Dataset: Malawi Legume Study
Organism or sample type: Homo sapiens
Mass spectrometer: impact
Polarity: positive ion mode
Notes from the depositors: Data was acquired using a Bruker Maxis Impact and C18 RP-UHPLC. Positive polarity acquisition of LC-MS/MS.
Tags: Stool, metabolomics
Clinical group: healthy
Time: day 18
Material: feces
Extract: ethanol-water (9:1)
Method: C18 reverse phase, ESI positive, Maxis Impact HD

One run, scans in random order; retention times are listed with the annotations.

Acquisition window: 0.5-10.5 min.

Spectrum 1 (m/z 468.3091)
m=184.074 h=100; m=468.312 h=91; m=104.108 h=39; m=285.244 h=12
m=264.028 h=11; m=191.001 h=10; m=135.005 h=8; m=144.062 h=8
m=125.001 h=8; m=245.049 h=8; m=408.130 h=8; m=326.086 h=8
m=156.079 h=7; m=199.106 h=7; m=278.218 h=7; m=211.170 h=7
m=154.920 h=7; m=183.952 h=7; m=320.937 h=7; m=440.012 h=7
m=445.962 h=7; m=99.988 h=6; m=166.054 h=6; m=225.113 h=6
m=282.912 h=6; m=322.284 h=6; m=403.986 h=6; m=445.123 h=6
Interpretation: LPC 14:0, C22H46NO7P, [M+H]+; lysophosphatidylcholine by its class-specific fragments. RT = 5.4 min.
Peak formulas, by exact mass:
  104.108: C5H14NO+
  125.001: C2H6O4P+
  184.074: C5H15NO4P+
  211.170: C13H23O2+
  225.113: C12H17O4+
  285.244: C17H33O3+
  468.312: C22H47NO7P+ precursor

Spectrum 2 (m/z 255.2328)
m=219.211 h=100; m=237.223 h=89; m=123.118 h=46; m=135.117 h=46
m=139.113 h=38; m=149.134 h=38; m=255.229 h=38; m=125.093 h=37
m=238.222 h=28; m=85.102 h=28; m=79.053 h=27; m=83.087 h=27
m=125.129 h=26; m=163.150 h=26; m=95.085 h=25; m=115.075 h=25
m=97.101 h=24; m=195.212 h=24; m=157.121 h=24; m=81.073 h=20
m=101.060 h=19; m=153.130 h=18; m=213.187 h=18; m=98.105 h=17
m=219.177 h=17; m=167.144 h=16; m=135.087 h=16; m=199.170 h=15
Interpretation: The ion is C16H31O2+. Likely class: Fatty Acyls. Estimated probability 1.00. RT = 5.7 min.
Peak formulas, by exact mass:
  79.053: C6H7+
  83.087: C6H11+
  85.102: C6H13+
  95.085: C7H11+
  97.101: C7H13+
  101.060: C5H9O2+
  115.075: C6H11O2+
  123.118: C9H15+
  135.117: C10H15+
  139.113: C9H15O+
  153.130: C10H17O+
  157.121: C9H17O2+
  167.144: C11H19O+
  195.212: C14H27+
  199.170: C12H23O2+
  213.187: C13H25O2+
  219.211: C16H27+
  237.223: C16H29O+

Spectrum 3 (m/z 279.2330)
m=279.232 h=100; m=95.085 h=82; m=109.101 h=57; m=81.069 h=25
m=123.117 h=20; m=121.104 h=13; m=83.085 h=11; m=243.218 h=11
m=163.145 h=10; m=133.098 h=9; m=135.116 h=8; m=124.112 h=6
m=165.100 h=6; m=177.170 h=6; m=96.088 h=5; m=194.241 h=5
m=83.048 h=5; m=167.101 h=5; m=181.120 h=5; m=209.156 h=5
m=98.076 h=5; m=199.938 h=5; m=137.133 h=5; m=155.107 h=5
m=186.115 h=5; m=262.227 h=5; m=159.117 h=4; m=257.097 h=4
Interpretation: The ion is C18H31O2+. Estimated probability 0.98. RT = 5.6 min.
Peak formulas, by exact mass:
  81.069: C6H9+
  83.048: C5H7O+
  83.085: C6H11+
  95.085: C7H11+
  109.101: C8H13+
  123.117: C9H15+
  135.116: C10H15+
  137.133: C10H17+
  155.107: C9H15O2+
  209.156: C13H21O2+
  279.232: C18H31O2+ precursor
Structure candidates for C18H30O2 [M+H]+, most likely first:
  CC12CCC3(CCC4C(C)(C)CCCC4(C)C3CO1)O2 (0.04)
  CC(=O)C1CC2C(C)(CCC3C(C)(C)CCCC32C)O1 (0.04)
  CC12CCC3C(CCC4C(C)(C)CCCC43C)(OC1)O2 (0.04)
  other (0.88)

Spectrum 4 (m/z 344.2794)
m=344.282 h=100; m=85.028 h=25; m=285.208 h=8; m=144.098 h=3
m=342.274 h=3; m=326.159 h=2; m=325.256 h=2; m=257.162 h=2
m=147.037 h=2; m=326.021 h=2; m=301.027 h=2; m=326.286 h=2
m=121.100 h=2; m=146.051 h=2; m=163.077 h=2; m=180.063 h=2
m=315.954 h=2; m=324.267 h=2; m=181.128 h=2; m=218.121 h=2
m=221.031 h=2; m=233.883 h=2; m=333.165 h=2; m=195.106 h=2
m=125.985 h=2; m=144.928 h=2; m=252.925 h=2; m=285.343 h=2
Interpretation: The ion is C19H38NO4+. Likely class: Fatty Acyls. Estimated probability 0.98. RT = 5.0 min.
Peak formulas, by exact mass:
  85.028: C4H5O2+
  121.100: C9H13+
  163.077: C10H11O2+
  285.208: C16H29O4+
  344.282: C19H38NO4+ precursor

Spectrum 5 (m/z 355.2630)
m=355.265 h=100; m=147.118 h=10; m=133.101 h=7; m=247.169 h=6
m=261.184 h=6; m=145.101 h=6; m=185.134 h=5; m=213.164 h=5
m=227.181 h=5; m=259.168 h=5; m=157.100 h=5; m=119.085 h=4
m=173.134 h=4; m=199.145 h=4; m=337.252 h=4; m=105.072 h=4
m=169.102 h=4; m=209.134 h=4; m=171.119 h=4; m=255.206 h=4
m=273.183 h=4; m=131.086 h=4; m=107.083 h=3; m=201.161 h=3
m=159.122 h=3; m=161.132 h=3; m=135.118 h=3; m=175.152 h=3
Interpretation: The ion is C24H35O2+. Estimated probability 1.00. RT = 4.5 min.
Peak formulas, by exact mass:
  105.072: C8H9+
  119.085: C9H11+
  131.086: C10H11+
  133.101: C10H13+
  135.118: C10H15+
  145.101: C11H13+
  147.118: C11H15+
  157.100: C12H13+
  161.132: C12H17+
  169.102: C13H13+
  171.119: C13H15+
  173.134: C13H17+
  185.134: C14H17+
  209.134: C16H17+
  213.164: C16H21+
  227.181: C17H23+
  247.169: C16H23O2+
  259.168: C17H23O2+
  261.184: C17H25O2+
  273.183: C18H25O2+
  337.252: C24H33O+
  355.265: C24H35O2+ precursor

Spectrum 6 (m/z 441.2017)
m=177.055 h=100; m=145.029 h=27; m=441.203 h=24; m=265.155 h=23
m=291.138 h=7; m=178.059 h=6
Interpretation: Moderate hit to Diferuloyl putrescine, COc1cc(C=CC(=O)NCCCCNC(=O)C=Cc2ccc(O)c(OC)c2)ccc1O; C24H28N2O6 as [M+H]+. The formula is firmer than the structure. RT = 3.5 min.
Peak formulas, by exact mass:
  145.029: C9H5O2+
  177.055: C10H9O3+
  265.155: C14H21N2O3+
  291.138: C20H19O2+
  441.203: C24H29N2O6+ precursor

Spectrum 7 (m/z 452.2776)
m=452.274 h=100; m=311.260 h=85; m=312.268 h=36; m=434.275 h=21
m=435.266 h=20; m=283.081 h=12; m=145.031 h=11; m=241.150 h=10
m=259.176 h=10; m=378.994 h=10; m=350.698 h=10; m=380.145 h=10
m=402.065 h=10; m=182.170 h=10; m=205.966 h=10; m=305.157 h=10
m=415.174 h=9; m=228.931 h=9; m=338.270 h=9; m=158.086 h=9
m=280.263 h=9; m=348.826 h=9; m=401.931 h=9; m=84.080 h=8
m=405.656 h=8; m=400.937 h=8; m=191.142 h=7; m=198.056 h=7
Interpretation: Fragments are those of a lysophosphatidylethanolamine. Mass fits LPE 16:1, C21H42NO7P, as [M+H]+. RT = 5.5 min.
Peak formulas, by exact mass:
  84.080: C5H10N+
  191.142: C13H19O+
  280.263: C18H34NO+
  311.260: C19H35O3+
  338.270: C20H36NO3+
  452.274: C21H43NO7P+ precursor

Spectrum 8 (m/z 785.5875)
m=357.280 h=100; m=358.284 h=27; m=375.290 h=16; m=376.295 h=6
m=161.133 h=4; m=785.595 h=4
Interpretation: The ion is C48H81O8+. Estimated probability 1.00. RT = 5.2 min.
Peak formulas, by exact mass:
  161.133: C12H17+
  357.280: C24H37O2+
  375.290: C24H39O3+
  785.595: C48H81O8+ precursor
Structure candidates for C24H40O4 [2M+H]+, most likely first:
  ChenoDeoxyCholic acid, CC(CCC(=O)O)C1CCC2C3C(O)CC4CC(O)CCC4(C)C3CCC12C (0.30)
  Hyodeoxycholic acid, CC(CCC(=O)O)C1CCC2C3CC(O)C4CC(O)CCC4(C)C3CCC12C (0.06)
  other (0.64)

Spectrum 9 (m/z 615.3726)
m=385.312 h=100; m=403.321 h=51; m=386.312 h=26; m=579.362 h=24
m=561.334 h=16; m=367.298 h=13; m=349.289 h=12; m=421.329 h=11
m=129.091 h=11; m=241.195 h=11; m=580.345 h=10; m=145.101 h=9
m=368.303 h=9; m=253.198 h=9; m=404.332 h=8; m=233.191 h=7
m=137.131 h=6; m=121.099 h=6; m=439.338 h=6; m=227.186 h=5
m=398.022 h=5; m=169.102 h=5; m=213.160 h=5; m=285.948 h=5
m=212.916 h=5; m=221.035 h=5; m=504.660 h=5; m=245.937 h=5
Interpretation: Likely formula C32H54O11 ([M+H]+, ion C32H55O11+). Estimated probability 0.92. RT = 4.1 min.
Peak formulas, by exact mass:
  129.091: C7H13O2+
  137.131: C10H17+
  145.101: C11H13+
  169.102: C13H13+
  233.191: C16H25O+
  241.195: C18H25+
  253.198: C19H25+
  385.312: C26H41O2+
  403.321: C26H43O3+
  421.329: C26H45O4+
  439.338: C26H47O5+
  561.334: C28H49O11+

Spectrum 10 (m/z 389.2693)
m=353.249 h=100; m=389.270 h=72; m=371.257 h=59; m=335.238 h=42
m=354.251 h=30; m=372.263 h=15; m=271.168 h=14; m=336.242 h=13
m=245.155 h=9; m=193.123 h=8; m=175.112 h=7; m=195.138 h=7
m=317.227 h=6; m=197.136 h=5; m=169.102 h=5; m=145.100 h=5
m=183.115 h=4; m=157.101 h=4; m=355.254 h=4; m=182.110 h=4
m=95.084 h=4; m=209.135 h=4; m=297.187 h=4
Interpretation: The ion is C24H37O4+. Estimated probability 1.00. RT = 4.2 min.
Peak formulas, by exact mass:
  95.084: C7H11+
  145.100: C11H13+
  157.101: C12H13+
  169.102: C13H13+
  175.112: C12H15O+
  183.115: C14H15+
  193.123: C12H17O2+
  195.138: C12H19O2+
  209.135: C16H17+
  245.155: C16H21O2+
  271.168: C18H23O2+
  317.227: C24H29+
  335.238: C24H31O+
  353.249: C24H33O2+
  371.257: C24H35O3+
  389.270: C24H37O4+ precursor

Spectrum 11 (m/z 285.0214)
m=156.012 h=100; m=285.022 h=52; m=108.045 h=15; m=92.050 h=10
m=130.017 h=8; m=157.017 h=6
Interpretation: Tentative: Sulfachloropyridazine (C10H9ClN4O2S, [M+H]+), S(=O)(=O)(Nc1ccc(Cl)nn1)c1ccc(N)cc1, or a close isomer. Could also be Sulfaclozine (Nc1ccc(S(=O)(=O)Nc2cncc(Cl)n2)cc1). RT = 2.5 min.
Peak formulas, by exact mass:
  92.050: C6H6N+
  108.045: C6H6NO+
  130.017: C4H5ClN3+
  156.012: C6H6NO2S+
  285.022: C10H10ClN4O2S+ precursor

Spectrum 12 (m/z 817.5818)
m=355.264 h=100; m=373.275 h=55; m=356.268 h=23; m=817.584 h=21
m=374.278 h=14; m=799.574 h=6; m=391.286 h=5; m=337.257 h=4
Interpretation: Ion formula probably C48H81O10+. Estimated probability 0.72. RT = 4.5 min.
Peak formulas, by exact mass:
  355.264: C24H35O2+
  373.275: C24H37O3+
  391.286: C24H39O4+
  799.574: C48H79O9+
  817.584: C48H81O10+ precursor
Structure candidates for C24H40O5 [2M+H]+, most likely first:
  cholic acid, CC(CCC(=O)O)C1CCC2C3C(O)CC4CC(O)CCC4(C)C3CC(O)C12C (0.30)
  other (0.70)

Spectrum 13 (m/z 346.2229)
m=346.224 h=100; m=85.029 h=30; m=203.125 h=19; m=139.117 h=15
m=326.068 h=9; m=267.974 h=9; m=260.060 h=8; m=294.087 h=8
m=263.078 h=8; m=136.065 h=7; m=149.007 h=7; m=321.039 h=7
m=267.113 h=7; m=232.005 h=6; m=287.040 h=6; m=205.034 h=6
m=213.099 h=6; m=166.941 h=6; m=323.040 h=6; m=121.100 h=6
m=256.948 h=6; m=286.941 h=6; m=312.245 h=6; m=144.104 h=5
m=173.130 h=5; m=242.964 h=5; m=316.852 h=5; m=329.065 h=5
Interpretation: Lipid: CAR 10:1;O2 (C17H31NO6, [M+H]+). RT = 2.9 min.
Peak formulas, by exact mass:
  85.029: C4H5O2+
  121.100: C9H13+
  144.104: C7H14NO2+
  149.007: C4H5O6+
  346.224: C17H32NO6+ precursor

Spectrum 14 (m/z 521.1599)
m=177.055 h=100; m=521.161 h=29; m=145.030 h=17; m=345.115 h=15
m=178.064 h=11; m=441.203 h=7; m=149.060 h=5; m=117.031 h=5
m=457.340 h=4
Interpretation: Likely formula C24H28N2O9S ([M+H]+, ion C24H29N2O9S+). Estimated probability 0.91. RT = 3.1 min.
Peak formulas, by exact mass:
  117.031: C3H5N2O3+
  145.030: C9H5O2+
  149.060: C9H9O2+
  177.055: C10H9O3+
  441.203: C24H29N2O6+
  521.161: C24H29N2O9S+ precursor
Structure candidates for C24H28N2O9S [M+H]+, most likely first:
  COc1cc(C=CC(=O)NCCCCNC(=O)C=Cc2ccc(OS(=O)(=O)O)c(OC)c2)ccc1O (in silico) (0.14)
  other (0.86)

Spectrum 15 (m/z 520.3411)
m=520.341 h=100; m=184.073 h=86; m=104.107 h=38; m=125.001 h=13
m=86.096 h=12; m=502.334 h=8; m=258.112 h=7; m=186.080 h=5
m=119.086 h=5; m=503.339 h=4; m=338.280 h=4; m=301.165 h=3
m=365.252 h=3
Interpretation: [M+H]+ of LPC 18:2, C26H50NO7P (rule-based lipid annotation). RT = 5.8 min.
Peak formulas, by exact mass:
  86.096: C5H12N+
  104.107: C5H14NO+
  119.086: C9H11+
  125.001: C2H6O4P+
  184.073: C5H15NO4P+
  338.280: C17H41NO3P+
  502.334: C26H49NO6P+
  520.341: C26H51NO7P+ precursor

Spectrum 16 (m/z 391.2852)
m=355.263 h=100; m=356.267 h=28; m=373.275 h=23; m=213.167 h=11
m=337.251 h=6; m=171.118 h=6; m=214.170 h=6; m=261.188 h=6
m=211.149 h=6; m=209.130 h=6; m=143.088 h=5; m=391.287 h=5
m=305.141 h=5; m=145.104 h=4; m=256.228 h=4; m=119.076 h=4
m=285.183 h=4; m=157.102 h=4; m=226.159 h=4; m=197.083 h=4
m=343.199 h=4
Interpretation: Likely formula C24H38O4 ([M+H]+, ion C24H39O4+). Estimated probability 0.90. RT = 4.6 min.
Peak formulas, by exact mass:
  143.088: C11H11+
  157.102: C12H13+
  171.118: C13H15+
  197.083: C10H13O4+
  211.149: C16H19+
  213.167: C16H21+
  261.188: C17H25O2+
  337.251: C24H33O+
  355.263: C24H35O2+
  373.275: C24H37O3+
  391.287: C24H39O4+ precursor

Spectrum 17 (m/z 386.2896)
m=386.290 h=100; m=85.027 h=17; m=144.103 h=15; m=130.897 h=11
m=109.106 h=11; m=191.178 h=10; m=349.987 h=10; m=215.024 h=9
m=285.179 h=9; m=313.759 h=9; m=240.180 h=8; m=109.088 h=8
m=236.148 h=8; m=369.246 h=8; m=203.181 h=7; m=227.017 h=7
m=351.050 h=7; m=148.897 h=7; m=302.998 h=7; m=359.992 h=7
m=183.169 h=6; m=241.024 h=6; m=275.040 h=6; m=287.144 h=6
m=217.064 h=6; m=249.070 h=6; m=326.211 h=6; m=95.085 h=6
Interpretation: CAR 14:1;O, C21H39NO5, [M+H]+; acylcarnitine by its class-specific fragments. RT = 4.7 min.
Peak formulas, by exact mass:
  85.027: C4H5O2+
  95.085: C7H11+
  144.103: C7H14NO2+
  191.178: C14H23+
  203.181: C15H23+
  236.148: C10H22NO5+
  386.290: C21H40NO5+ precursor

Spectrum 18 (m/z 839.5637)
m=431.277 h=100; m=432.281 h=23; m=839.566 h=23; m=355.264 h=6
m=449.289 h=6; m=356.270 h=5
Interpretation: The ion is C48H80NaO10+. Estimated probability 1.00. RT = 4.5 min

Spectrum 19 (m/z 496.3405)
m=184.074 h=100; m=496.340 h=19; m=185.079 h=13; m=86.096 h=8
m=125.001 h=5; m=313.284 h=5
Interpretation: The ion is C24H51NO7P+. Estimated probability 0.95. RT = 5.9 min.
Peak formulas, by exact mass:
  86.096: C5H12N+
  125.001: C2H6O4P+
  496.340: C24H51NO7P+ precursor
